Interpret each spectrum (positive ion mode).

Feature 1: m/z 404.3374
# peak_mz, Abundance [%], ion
60.045, 22, C2H6NO+
114.092, 3, 
116.107, 90, C6H14NO+
278.248, 6, 
296.259, 9, 
314.268, 5, C18H36NO3+ loss of C4H10O2
332.279, 6, C18H38NO4+ loss of C4H8O
350.306, 3, 
368.316, 5, C22H42NO3+ loss of 2 H2O
386.327, 15, C22H44NO4+ loss of H2O
404.337, 100, precursor
Result: C22H46NO5+; most likely C22H45NO5 as [M+H]+. No structure assigned. (p = 0.95). Eluted at 316 s.

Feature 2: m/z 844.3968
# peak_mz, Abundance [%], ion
127.039, 17, 
145.050, 56, 
145.086, 5, C7H13O3+
163.060, 21, C6H11O5+
189.076, 14, C8H13O5+
195.065, 6, C10H11O4+
209.082, 5, C11H13O4+
211.096, 5, C11H15O4+
213.076, 5, C10H13O5+
221.081, 6, C12H13O4+
239.091, 29, C12H15O5+
257.102, 43, C12H17O6+
275.112, 100, C12H19O7+
313.180, 10, C20H25O3+
325.113, 41, C12H21O10+
341.175, 24, C21H25O4+
359.185, 38, C21H27O5+
844.396, 7, precursor
Result: C40H62NO18+; most likely C40H58O18 as [M+NH4]+. No structure assigned. (p = 0.99). Eluted at 317 s.

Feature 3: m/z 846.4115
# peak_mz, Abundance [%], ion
69.034, 9, C4H5O+
85.029, 16, C4H5O2+
95.050, 28, C6H7O+
97.029, 4, C5H5O2+
97.065, 38, C6H9O+
113.060, 100, C6H9O2+
115.076, 7, C6H11O2+
127.039, 9, 
145.050, 22, 
163.060, 10, C6H11O5+
239.091, 6, C12H15O5+
257.102, 10, C12H17O6+
275.112, 15, C12H19O7+
279.175, 7, C20H23O+
281.190, 4, C20H25O+
325.113, 5, C12H21O10+
325.177, 6, 
343.190, 8, C21H27O4+
Result: C40H64NO18+; most likely C40H60O18 as [M+NH4]+. No structure assigned. (p = 0.98). Eluted at 317 s.

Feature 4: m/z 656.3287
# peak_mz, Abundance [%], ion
73.029, 4, C3H5O2+
85.029, 9, C4H5O2+
97.029, 9, C5H5O2+
115.039, 4, 
127.039, 5, 
133.049, 8, C5H9O4+
145.049, 8, 
163.060, 2, 
241.070, 3, 
259.082, 2, 
263.180, 5, C20H23+
281.190, 100, C20H25O+
283.205, 18, C20H27O+
299.201, 74, C20H27O2+
309.185, 17, C21H25O2+
327.195, 46, C21H27O3+
345.206, 18, C21H29O4+
Result: C32H50NO13+; most likely C32H46O13 as [M+NH4]+. No structure assigned. (p = 0.95). Eluted at 318 s.

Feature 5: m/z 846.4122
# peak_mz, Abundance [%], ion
69.034, 11, C4H5O+
85.029, 17, C4H5O2+
95.050, 28, C6H7O+
97.029, 4, 
97.065, 39, C6H9O+
113.060, 100, C6H9O2+
115.076, 6, C6H11O2+
127.039, 9, 
145.050, 27, 
163.060, 9, C6H11O5+
239.091, 5, C12H15O5+
257.102, 9, C12H17O6+
275.112, 14, C12H19O7+
279.174, 4, 
295.169, 4, 
325.112, 5, C12H21O10+
325.176, 3, 
341.175, 4, C21H25O4+
Result: C40H64NO18+; most likely C40H60O18 as [M+NH4]+. No structure assigned. (p = 0.97). Eluted at 318 s.

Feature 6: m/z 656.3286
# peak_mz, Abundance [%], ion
80.954, 5, 
85.029, 10, C4H5O2+
95.086, 5, C7H11+
97.029, 5, C5H5O2+
109.029, 4, C6H5O2+
115.040, 5, C5H7O3+
127.039, 7, 
133.010, 4, 
145.050, 7, 
207.065, 9, C11H11O4+
263.180, 8, C20H23+
281.190, 100, C20H25O+
283.206, 15, C20H27O+
297.221, 12, C21H29O+
299.201, 53, C20H27O2+
309.184, 16, C21H25O2+
327.195, 49, C21H27O3+
345.207, 15, C21H29O4+
Result: C32H50NO13+; most likely C32H46O13 as [M+NH4]+. No structure assigned. Likely class: Steroids and steroid derivatives. (p = 0.94). Eluted at 319 s.

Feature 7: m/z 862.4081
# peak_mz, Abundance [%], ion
67.055, 3, 
69.034, 10, C4H5O+
85.029, 17, C4H5O2+
95.050, 28, C6H7O+
97.029, 4, 
97.065, 40, C6H9O+
113.060, 100, C6H9O2+
115.076, 7, C6H11O2+
127.039, 9, 
145.050, 23, 
163.060, 9, C6H11O5+
239.091, 8, C12H15O5+
257.102, 9, C12H17O6+
275.112, 15, C12H19O7+
279.174, 8, C20H23O+
325.115, 5, C12H21O10+
325.179, 8, C21H25O3+
341.175, 3, 
Result: C40H64NO19+; most likely C40H60O19 as [M+NH4]+. No structure assigned. (p = 0.98). Eluted at 319 s.

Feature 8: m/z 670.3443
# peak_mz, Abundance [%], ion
71.050, 9, C4H7O+
83.050, 3, 
85.029, 23, C4H5O2+
111.044, 3, 
127.039, 2, 
129.055, 15, C6H9O3+
147.065, 7, C6H11O4+
199.112, 2, 
263.179, 5, C20H23+
281.190, 100, C20H25O+
283.206, 22, C20H27O+
299.200, 69, C20H27O2+
301.217, 7, C20H29O2+
309.185, 12, C21H25O2+
327.195, 41, C21H27O3+
345.206, 14, C21H29O4+
Result: C33H52NO13+; most likely C33H48O13 as [M+NH4]+. No structure assigned. (p = 0.99). Eluted at 320 s.

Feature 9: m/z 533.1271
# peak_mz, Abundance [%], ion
167.107, 2, 
191.107, 2, 
227.128, 3, 
379.100, 13, C16H20NaO9+
515.116, 100, C23H24NaO12+ loss of H2O
533.127, 20, precursor
Result: C23H26NaO13+; most likely C23H26O13 as [M+Na]+. No structure assigned. (p = 0.94). Eluted at 322 s.

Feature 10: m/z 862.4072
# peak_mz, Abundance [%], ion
69.034, 11, C4H5O+
85.029, 16, C4H5O2+
95.050, 28, C6H7O+
97.065, 41, C6H9O+
113.060, 100, C6H9O2+
115.076, 8, C6H11O2+
127.039, 9, 
145.049, 23, 
163.060, 11, C6H11O5+
239.091, 8, C12H15O5+
257.100, 8, 
267.174, 8, C19H23O+
275.113, 18, C12H19O7+
295.170, 7, C20H23O2+
297.185, 13, C20H25O2+
325.114, 5, C12H21O10+
342.180, 8, 
359.184, 7, C21H27O5+
Result: C40H64NO19+; most likely C40H60O19 as [M+NH4]+. No structure assigned. (p = 0.98). Eluted at 322 s.

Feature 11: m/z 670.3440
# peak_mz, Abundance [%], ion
64.883, 2, 
71.050, 7, C4H7O+
83.050, 3, 
85.029, 20, C4H5O2+
111.045, 3, 
129.055, 18, C6H9O3+
139.096, 3, 
147.065, 9, C6H11O4+
263.180, 4, C20H23+
281.190, 100, C20H25O+
283.206, 23, C20H27O+
299.201, 66, C20H27O2+
301.217, 8, C20H29O2+
309.185, 12, C21H25O2+
327.195, 48, C21H27O3+
345.205, 15, C21H29O4+
355.867, 3, 
481.678, 3, 
Result: C33H52NO13+; most likely C33H48O13 as [M+NH4]+. No structure assigned. Likely class: Steroids and steroid derivatives. (p = 0.99). Eluted at 322 s.

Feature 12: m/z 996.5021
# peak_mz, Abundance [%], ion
69.034, 7, C4H5O+
85.029, 19, C4H5O2+
95.050, 21, C6H7O+
97.065, 38, C6H9O+
113.060, 100, C6H9O2+
115.076, 6, C6H11O2+
127.039, 12, 
145.049, 28, 
163.060, 13, C6H11O5+
201.164, 7, C15H21+
233.153, 6, C15H21O2+
239.091, 9, C12H15O5+
257.102, 9, C12H17O6+
275.113, 27, C12H19O7+
295.205, 16, C21H27O+
313.216, 29, C21H29O2+
325.111, 13, C22H15NO2+•
331.226, 18, C21H31O3+
Result: C46H78NO22+; most likely C46H74O22 as [M+NH4]+. No structure assigned. Likely class: Steroids and steroid derivatives. (p = 0.98). Eluted at 324 s.

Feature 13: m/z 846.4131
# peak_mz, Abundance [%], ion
85.029, 54, C4H5O2+
85.065, 13, C5H9O+
87.045, 58, C4H7O2+
97.029, 9, C5H5O2+
99.044, 9, C5H7O2+
111.044, 21, C6H7O2+
113.060, 10, C6H9O2+
127.039, 18, 
129.055, 18, C6H9O3+
143.070, 18, C7H11O3+
145.050, 37, 
163.060, 11, C6H11O5+
273.097, 13, C12H17O7+
281.190, 68, C20H25O+
299.200, 100, C20H27O2+
309.185, 13, C21H25O2+
327.194, 37, C21H27O3+
345.206, 25, C21H29O4+
Result: C40H64NO18+; most likely C40H60O18 as [M+NH4]+. No structure assigned. (p = 0.91). Eluted at 326 s.

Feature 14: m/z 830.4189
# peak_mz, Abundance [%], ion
67.055, 3, 
69.034, 8, C4H5O+
85.029, 19, C4H5O2+
95.050, 29, C6H7O+
97.029, 4, 
97.065, 54, C6H9O+
113.060, 100, C6H9O2+
115.076, 5, C6H11O2+
127.039, 8, 
145.050, 26, 
163.060, 9, C6H11O5+
207.066, 4, 
239.091, 6, C12H15O5+
257.101, 10, C12H17O6+
275.112, 16, C12H19O7+
299.201, 8, C20H27O2+
325.113, 6, C12H21O10+
610.588, 3, 
Result: C40H64NO17+; most likely C40H60O17 as [M+NH4]+. No structure assigned. (p = 0.99). Eluted at 328 s.

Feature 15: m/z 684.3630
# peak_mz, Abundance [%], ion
69.034, 16, C4H5O+
85.029, 7, 
95.050, 17, C6H7O+
97.065, 46, C6H9O+
113.060, 100, C6H9O2+
115.076, 5, C6H11O2+
145.050, 9, 
145.086, 5, C7H13O3+
207.066, 4, 
257.102, 4, C12H17O6+
275.111, 9, C12H19O7+
297.185, 22, C20H25O2+
298.188, 12, 
315.195, 7, C20H27O3+
325.179, 7, C21H25O3+
341.172, 6, 
342.177, 14, 
343.190, 10, C21H27O4+
Result: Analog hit: Strophanthin K | COC1CC(OC2CCC3(C=O)C4CCC5(C)C(C6=CC(=O)OC6)CCC5(O)C4CCC3(O)C2)OC(C)C1OC1OC(CO)C(O)C(O)C1O | [M+NH4]+ | delta -44.0262 | -C2H4O. That gives C34H50O13 ([M+NH4]+). The formula is firmer than the structure. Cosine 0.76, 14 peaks. Eluted at 328 s.

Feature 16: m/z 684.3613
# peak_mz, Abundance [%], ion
67.055, 3, 
69.034, 13, C4H5O+
85.029, 6, 
95.050, 15, C6H7O+
97.065, 40, C6H9O+
113.060, 100, C6H9O2+
115.075, 4, C6H11O2+
127.039, 3, 
145.050, 6, 
145.086, 5, C7H13O3+
181.049, 5, 
275.113, 9, C12H19O7+
279.173, 4, C20H23O+
281.190, 3, 
297.185, 20, C20H25O2+
299.200, 3, 
325.180, 7, C21H25O3+
343.190, 7, C21H27O4+
Result: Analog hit: Strophanthin K | COC1CC(OC2CCC3(C=O)C4CCC5(C)C(C6=CC(=O)OC6)CCC5(O)C4CCC3(O)C2)OC(C)C1OC1OC(CO)C(O)C(O)C1O | [M+NH4]+ | delta -44.0262 | -C2H4O. Likely C34H50O13, observed as [M+NH4]+. The link is tentative. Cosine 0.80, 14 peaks. Eluted at 329 s.

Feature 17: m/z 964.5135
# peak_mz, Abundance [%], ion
69.034, 10, C4H5O+
85.029, 29, C4H5O2+
95.050, 21, C6H7O+
97.029, 9, C5H5O2+
97.065, 38, C6H9O+
113.060, 100, C6H9O2+
115.076, 6, C6H11O2+
127.039, 17, 
145.049, 36, 
163.060, 21, C6H11O5+
275.113, 19, C12H19O7+
325.113, 13, C12H21O10+
460.285, 72, C30H38NO3+
478.294, 18, C30H40NO4+
747.140, 5, 
756.916, 5, 
776.790, 5, 
946.472, 16, 
Result: Ion formula C46H78NO20+; adduct and structure open. Likely class: Steroids and steroid derivatives. (p = 0.97). Eluted at 330 s.

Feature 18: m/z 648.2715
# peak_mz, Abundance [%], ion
69.034, 13, C4H5O+
79.055, 2, 
85.029, 37, C4H5O2+
91.039, 3, 
95.050, 23, C6H7O+
97.029, 9, C5H5O2+
97.065, 43, C6H9O+
113.060, 100, C6H9O2+
115.076, 7, C6H11O2+
127.039, 20, 
145.050, 53, 
145.086, 5, C7H13O3+
163.060, 19, C6H11O5+
189.076, 2, 
239.092, 6, C12H15O5+
257.102, 7, C12H17O6+
275.112, 13, C12H19O7+
325.113, 11, C12H21O10+
Result: C25H46NO18+; most likely C25H42O18 as [M+NH4]+. No structure assigned. Likely class: Organooxygen compounds. (p = 0.99). Eluted at 330 s.

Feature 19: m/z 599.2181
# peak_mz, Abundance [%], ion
67.055, 3, 
69.034, 11, C4H5O+
69.071, 3, 
71.050, 3, 
79.055, 4, 
85.029, 43, C4H5O2+
95.050, 19, C6H7O+
97.029, 9, C5H5O2+
97.065, 67, C6H9O+
109.029, 4, 
113.060, 100, C6H9O2+
115.076, 6, C6H11O2+
127.039, 20, 
145.050, 40, 
163.060, 11, C6H11O5+
167.071, 3, 
239.093, 5, C12H15O5+
257.103, 5, C12H17O6+
Result: Ion formula C24H39O17+; adduct and structure open. (p = 0.91). Eluted at 332 s.

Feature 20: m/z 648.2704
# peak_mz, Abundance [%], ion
67.055, 3, 
69.034, 15, C4H5O+
85.029, 35, C4H5O2+
91.039, 3, 
95.050, 22, C6H7O+
97.029, 7, C5H5O2+
97.065, 41, C6H9O+
113.060, 100, C6H9O2+
115.075, 5, C6H11O2+
127.039, 19, 
145.050, 47, 
145.086, 4, C7H13O3+
163.060, 22, C6H11O5+
239.092, 5, C12H15O5+
257.102, 8, C12H17O6+
275.112, 15, C12H19O7+
289.093, 3, 
325.113, 8, C12H21O10+
Result: C25H46NO18+; most likely C25H42O18 as [M+NH4]+. No structure assigned. (p = 0.99). Eluted at 332 s.

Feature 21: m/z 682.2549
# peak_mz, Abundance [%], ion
69.034, 6, C4H5O+
84.045, 100, C4H6NO+
85.029, 24, C4H5O2+
95.049, 11, C6H7O+
97.029, 6, C5H5O2+
97.065, 36, C6H9O+
113.060, 76, C6H9O2+
115.075, 6, C6H11O2+
127.039, 13, 
145.050, 46, 
163.060, 13, C6H11O5+
167.070, 3, 
196.097, 6, C10H14NO3+
207.065, 3, 
239.092, 4, 
246.097, 24, C10H16NO6+
275.112, 9, C12H19O7+
634.941, 4, 
Result: Tentative composition C28H44NO18+. (p = 0.58). Eluted at 333 s.

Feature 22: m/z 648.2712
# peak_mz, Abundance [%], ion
59.000, 4, 
60.088, 4, 
69.034, 11, C4H5O+
85.029, 37, C4H5O2+
95.050, 19, C6H7O+
97.029, 12, C5H5O2+
97.065, 41, C6H9O+
113.060, 100, C6H9O2+
115.076, 5, C6H11O2+
127.039, 22, 
145.049, 44, 
163.060, 19, C6H11O5+
230.927, 5, 
239.091, 11, C12H15O5+
275.112, 14, C12H19O7+
325.114, 9, C12H21O10+
Result: C25H46NO18+; most likely C25H42O18 as [M+NH4]+. No structure assigned. (p = 0.99). Eluted at 334 s.

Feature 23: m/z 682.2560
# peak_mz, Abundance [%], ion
69.034, 5, C4H5O+
84.045, 100, C4H6NO+
85.029, 19, C4H5O2+
91.040, 2, 
95.050, 8, C6H7O+
97.029, 7, C5H5O2+
97.065, 24, C6H9O+
113.060, 49, C6H9O2+
126.055, 2, 
127.039, 14, 
145.050, 32, 
163.060, 10, C6H11O5+
196.098, 5, C10H14NO3+
228.086, 4, C10H14NO5+
239.092, 3, 
246.097, 39, C10H16NO6+
257.102, 4, C12H17O6+
275.113, 4, C12H19O7+
Result: Tentative composition C28H44NO18+. (p = 0.58). Eluted at 334 s.

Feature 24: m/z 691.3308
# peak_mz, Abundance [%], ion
629.329, 100, C33H50NaO10+ loss of CH2O3
673.319, 55, C34H50NaO12+ loss of H2O
691.326, 27, precursor
Result: C34H52NaO13+; most likely C34H52O13 as [M+Na]+. No structure assigned. Another ion of the same compound would help confirm this. (p = 0.93). Eluted at 334 s.

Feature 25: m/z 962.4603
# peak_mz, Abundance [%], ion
69.034, 11, C4H5O+
85.029, 14, C4H5O2+
95.050, 17, C6H7O+
97.029, 10, C5H5O2+
97.065, 31, C6H9O+
113.060, 100, C6H9O2+
115.039, 7, C5H7O3+
115.075, 5, C6H11O2+
127.039, 11, 
145.050, 24, 
163.060, 11, C6H11O5+
209.081, 5, C11H13O4+
257.102, 12, C12H17O6+
275.111, 15, 
295.102, 9, C11H19O9+
325.114, 7, C12H21O10+
475.816, 6, 
495.374, 5, 
Result: C45H72NO21+; most likely C45H68O21 as [M+NH4]+. No structure assigned. (p = 0.96). Eluted at 336 s.

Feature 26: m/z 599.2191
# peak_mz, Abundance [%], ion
68.011, 4, 
69.034, 14, C4H5O+
79.055, 5, C6H7+
85.029, 36, C4H5O2+
91.040, 5, C3H7O3+
95.050, 23, C6H7O+
97.029, 6, C5H5O2+
97.065, 64, C6H9O+
113.060, 100, C6H9O2+
115.076, 5, C6H11O2+
127.039, 13, 
145.050, 34, 
163.060, 14, C6H11O5+
257.102, 5, C12H17O6+
336.102, 8, 
360.977, 5, 
392.874, 4, 
516.679, 4, 
Result: Ion formula C24H39O17+; adduct and structure open. (p = 0.91). Eluted at 336 s.

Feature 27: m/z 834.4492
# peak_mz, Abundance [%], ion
81.070, 11, C6H9+
85.029, 12, C4H5O2+
95.050, 22, C6H7O+
97.065, 31, C6H9O+
113.060, 81, C6H9O2+
127.039, 8, 
145.050, 22, 
163.060, 7, C6H11O5+
187.148, 8, C14H19+
201.163, 16, C15H21+
233.154, 16, C15H21O2+
239.092, 7, C12H15O5+
257.102, 8, C12H17O6+
275.113, 13, C12H19O7+
277.195, 6, C21H25+
295.206, 43, C21H27O+
313.216, 100, C21H29O2+
331.227, 63, C21H31O3+
Result: C40H68NO17+; most likely C40H64O17 as [M+NH4]+. No structure assigned. Likely class: Steroids and steroid derivatives. (p = 0.94). Eluted at 340 s.
Possible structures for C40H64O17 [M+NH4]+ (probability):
  COC1CC(OC2CCC3(C)C(=CCC4C3CCC3(C)C(C(=O)CO)CCC43O)C2)OC(C)C1OC1OC(COC2OC(CO)C(O)C(O)C2O)C(O)C(O)C1O (in silico), p=9%
  COC1CC(OC2CCC3(C)C(=CCC4C3CCC3(C)C(O)(C(C)=O)CCC43O)C2)OC(C)C1OC1OC(COC2OC(CO)C(O)C(O)C2O)C(O)C(O)C1O (in silico), p=3%
  none of these, p=88%

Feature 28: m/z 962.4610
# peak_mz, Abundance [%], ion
69.034, 9, C4H5O+
85.029, 13, C4H5O2+
95.050, 21, C6H7O+
97.029, 6, C5H5O2+
97.065, 41, C6H9O+
113.060, 100, C6H9O2+
115.039, 5, C5H7O3+
115.076, 9, C6H11O2+
127.039, 8, 
133.050, 10, C5H9O4+
145.049, 17, 
163.060, 8, C6H11O5+
239.091, 6, C12H15O5+
257.102, 8, C12H17O6+
259.081, 6, C11H15O7+
275.112, 16, C12H19O7+
281.190, 5, C20H25O+
295.103, 15, C11H19O9+
Result: C45H72NO21+; most likely C45H68O21 as [M+NH4]+. No structure assigned. (p = 0.97). Eluted at 340 s.

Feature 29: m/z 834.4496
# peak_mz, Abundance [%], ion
79.055, 7, C6H7+
81.071, 7, C6H9+
85.029, 9, C4H5O2+
95.050, 34, C6H7O+
97.065, 18, C6H9O+
113.060, 71, C6H9O2+
145.049, 23, 
163.060, 9, C6H11O5+
201.164, 9, C15H21+
233.153, 17, C15H21O2+
257.103, 8, C12H17O6+
269.189, 13, C19H25O+
285.217, 7, 
295.205, 30, C21H27O+
313.216, 100, C21H29O2+
325.112, 14, C12H21O10+
331.228, 64, C21H31O3+
386.072, 7, C15H16NO11+
Result: C40H68NO17+; most likely C40H64O17 as [M+NH4]+. No structure assigned. (p = 0.92). Eluted at 341 s.
Possible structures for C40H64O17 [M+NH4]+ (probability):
  COC1CC(OC2CCC3(C)C(=CCC4C3CCC3(C)C(C(=O)CO)CCC43O)C2)OC(C)C1OC1OC(COC2OC(CO)C(O)C(O)C2O)C(O)C(O)C1O (in silico), p=9%
  COC1CC(OC2CCC3(C)C(=CCC4C3CCC3(C)C(O)(C(C)=O)CCC43O)C2)OC(C)C1OC1OC(COC2OC(CO)C(O)C(O)C2O)C(O)C(O)C1O (in silico), p=3%
  none of these, p=88%

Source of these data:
Organism: Huernia zebrina
Acquired on: Orbitrap Fusion
Material: leaf
Setting: botanical garden, adult live plants
Data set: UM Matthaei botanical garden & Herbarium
